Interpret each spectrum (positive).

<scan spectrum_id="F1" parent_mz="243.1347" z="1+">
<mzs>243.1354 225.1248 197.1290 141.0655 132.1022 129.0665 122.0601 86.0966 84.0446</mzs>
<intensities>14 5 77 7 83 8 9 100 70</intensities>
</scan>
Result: Composition C11H19N2O4+; not identified further. Class: Carboxylic acids and derivatives. May be an in-source fragment. (p = 1.00). Eluted at 328 s. Energy setting: 30.
Annotated peaks: 243.1354 = precursor | 225.1248 = C11H17N2O3+ | 197.1290 = C10H17N2O2+ | 141.0655 = C6H9N2O2+ | 132.1022 = C6H14NO2+ | 129.0665 = C5H9N2O2+ | 122.0601 = C7H8NO+ | 86.0966 = C5H12N+ | 84.0446 = C4H6NO+

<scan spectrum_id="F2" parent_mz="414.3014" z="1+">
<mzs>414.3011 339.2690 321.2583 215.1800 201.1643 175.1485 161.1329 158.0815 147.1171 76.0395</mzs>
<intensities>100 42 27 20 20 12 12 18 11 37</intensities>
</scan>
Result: Composition C26H40NO3+; not identified further. Class: Steroids and steroid derivatives. May be an in-source fragment. (p = 1.00). Eluted at 329 s. Energy setting: 30.
Annotated peaks: 414.3011 = precursor | 339.2690 = C24H35O+ | 321.2583 = C24H33+ | 215.1800 = C16H23+ | 201.1643 = C15H21+ | 175.1485 = C13H19+ | 161.1329 = C12H17+ | 158.0815 = C7H12NO3+ | 147.1171 = C11H15+ | 76.0395 = C2H6NO2+

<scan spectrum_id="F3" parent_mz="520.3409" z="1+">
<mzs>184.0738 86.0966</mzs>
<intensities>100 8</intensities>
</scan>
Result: Likely formula C26H50NO7P ([M+H]+, ion C26H51NO7P+). Class: Glycerophospholipids. (p = 0.92). Eluted at 329 s. Energy setting: 30.
Annotated peaks: 184.0738 = C5H15NO4P+ | 86.0966 = C5H12N+

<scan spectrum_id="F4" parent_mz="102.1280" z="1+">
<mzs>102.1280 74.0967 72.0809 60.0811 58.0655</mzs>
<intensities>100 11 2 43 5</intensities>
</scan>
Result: Composition C6H16N+; not identified further. Class: Organonitrogen compounds. (p = 1.00). Eluted at 329 s. Energy setting: 30.
Annotated peaks: 102.1280 = precursor | 74.0967 = C4H12N+ | 72.0809 = C4H10N+ | 60.0811 = C3H10N+ | 58.0655 = C3H8N+

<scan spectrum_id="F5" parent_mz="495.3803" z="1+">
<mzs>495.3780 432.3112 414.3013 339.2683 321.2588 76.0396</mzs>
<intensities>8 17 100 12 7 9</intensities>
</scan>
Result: Tentative composition C28H51N2O5+. Class: Steroids and steroid derivatives. (p = 0.74). Eluted at 329 s. Energy setting: 30.
Annotated peaks: 495.3780 = precursor | 432.3112 = C26H42NO4+ | 414.3013 = C26H40NO3+ | 76.0396 = C2H6NO2+

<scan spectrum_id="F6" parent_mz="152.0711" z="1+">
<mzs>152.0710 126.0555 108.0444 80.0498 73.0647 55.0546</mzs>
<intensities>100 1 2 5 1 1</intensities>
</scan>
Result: Composition C8H10NO2+; not identified further. (p = 0.99). Eluted at 330 s. Energy setting: 30.
Annotated peaks: 152.0710 = precursor | 126.0555 = C6H8NO2+ | 108.0444 = C6H6NO+ | 80.0498 = C5H6N+ | 55.0546 = C4H7+

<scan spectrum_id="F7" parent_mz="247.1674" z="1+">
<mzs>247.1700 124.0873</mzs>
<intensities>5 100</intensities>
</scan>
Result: Composition C12H19N6+; not identified further. (p = 0.98). Eluted at 330 s. Energy setting: 30.
Annotated peaks: 247.1700 = precursor | 124.0873 = C6H10N3+

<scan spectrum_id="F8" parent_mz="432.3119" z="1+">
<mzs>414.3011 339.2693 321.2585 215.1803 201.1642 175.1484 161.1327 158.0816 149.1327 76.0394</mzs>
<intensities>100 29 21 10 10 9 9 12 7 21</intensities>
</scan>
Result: Composition C26H42NO4+; not identified further. Class: Steroids and steroid derivatives. (p = 1.00). Eluted at 330 s. Energy setting: 30.
Annotated peaks: 414.3011 = C26H40NO3+ | 339.2693 = C24H35O+ | 321.2585 = C24H33+ | 215.1803 = C16H23+ | 201.1642 = C15H21+ | 175.1484 = C13H19+ | 161.1327 = C12H17+ | 158.0816 = C7H12NO3+ | 149.1327 = C11H17+ | 76.0394 = C2H6NO2+

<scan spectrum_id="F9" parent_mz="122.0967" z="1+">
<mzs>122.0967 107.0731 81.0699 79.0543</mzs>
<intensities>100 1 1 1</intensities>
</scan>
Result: Composition C8H12N+; not identified further. (p = 1.00). Eluted at 331 s. Energy setting: 30.
Annotated peaks: 122.0967 = precursor | 107.0731 = C7H9N+• | 81.0699 = C6H9+ | 79.0543 = C6H7+

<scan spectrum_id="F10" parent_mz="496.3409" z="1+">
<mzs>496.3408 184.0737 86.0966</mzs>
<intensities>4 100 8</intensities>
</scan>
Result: Composition C24H51NO7P+; not identified further. Class: Glycerophospholipids. (p = 0.99). Eluted at 331 s. Energy setting: 30.
Annotated peaks: 496.3408 = precursor | 184.0737 = C5H15NO4P+ | 86.0966 = C5H12N+

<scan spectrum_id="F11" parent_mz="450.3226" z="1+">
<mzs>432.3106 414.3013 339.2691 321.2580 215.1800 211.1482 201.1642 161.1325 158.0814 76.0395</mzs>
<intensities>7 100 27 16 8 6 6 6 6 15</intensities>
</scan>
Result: Neutral formula C26H43NO5 ([M+H]+); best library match Glycoursodeoxycholic acid, SMILES C1CC2C(C(O)CC3CC(O)CCC32C)C2CCC(C(C)CCC(=O)NCC(=O)O)C12C. Could also be glycodeoxycholic acid (CC(CCC(=O)NCC(=O)O)C1CCC2C3CCC4CC(O)CCC4(C)C3CC(O)C12C). Class: Lipids and lipid-like molecules / Steroids and steroid derivatives. Eluted at 331 s. Energy setting: 30.
Annotated peaks: 432.3106 = C26H42NO4+ | 414.3013 = C26H40NO3+ | 339.2691 = C24H35O+ | 321.2580 = C24H33+ | 215.1800 = C16H23+ | 211.1482 = C16H19+ | 201.1642 = C15H21+ | 161.1325 = C12H17+ | 158.0814 = C7H12NO3+ | 76.0395 = C2H6NO2+

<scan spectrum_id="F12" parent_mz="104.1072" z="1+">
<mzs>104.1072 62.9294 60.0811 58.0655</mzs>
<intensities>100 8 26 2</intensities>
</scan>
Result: Composition C5H14NO+; not identified further. Class: Organonitrogen compounds. May be an in-source fragment. (p = 1.00). Eluted at 332 s. Energy setting: 30.
Annotated peaks: 104.1072 = precursor | 60.0811 = C3H10N+ | 58.0655 = C3H8N+

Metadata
Species: Homo sapiens
Mass spectrometer: Thermo Q Exactive Plus Orbitrap
Study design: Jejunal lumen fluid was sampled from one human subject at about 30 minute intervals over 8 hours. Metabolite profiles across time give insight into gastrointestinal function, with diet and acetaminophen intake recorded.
Material: jejunum lumen supernatant
Method: HILIC, positive mode
Time: time point 14
Sample: factor: Time point 14
Dataset: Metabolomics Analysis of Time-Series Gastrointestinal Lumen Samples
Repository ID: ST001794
